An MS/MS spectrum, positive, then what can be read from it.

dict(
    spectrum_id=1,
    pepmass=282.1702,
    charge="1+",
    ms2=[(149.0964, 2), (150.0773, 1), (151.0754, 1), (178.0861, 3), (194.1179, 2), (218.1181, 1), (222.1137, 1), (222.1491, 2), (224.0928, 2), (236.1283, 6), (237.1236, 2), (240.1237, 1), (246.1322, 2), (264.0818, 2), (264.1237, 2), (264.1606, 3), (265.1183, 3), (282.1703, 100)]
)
The ion is C15H24NO4+. (p = 0.99). Retention time: 1.4 min.
Annotated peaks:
- 149.0964 C10H13O+ (C5H11NO3 lost)
- 150.0773 C5H12NO4+ (C10H12 lost)
- 151.0754 C9H11O2+ (C6H13NO2 lost)
- 178.0861 C10H12NO2+ (C5H12O2 lost)
- 194.1179 C11H16NO2+ (C4H8O2 lost)
- 218.1181 C13H16NO2+ (C2H8O2 lost)
- 222.1137 C12H16NO3+ (C3H8O lost)
- 222.1491 C13H20NO2+ (C2H4O2 lost)
- 224.0928 C11H14NO4+ (C4H10 lost)
- 236.1283 C13H18NO3+ (C2H6O lost)
- 240.1237 C12H18NO4+ (C3H6 lost)
- 264.1606 C15H22NO3+ (H2O lost)
- 282.1703 C15H24NO4+ (precursor)

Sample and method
Source given for the study: Ocean Environmental Samples
Mass spectrometer: Q Exactive
Method: Q Exactive LC-MS
Project: 220420 PlumesBlooms EnvMetabOrbi
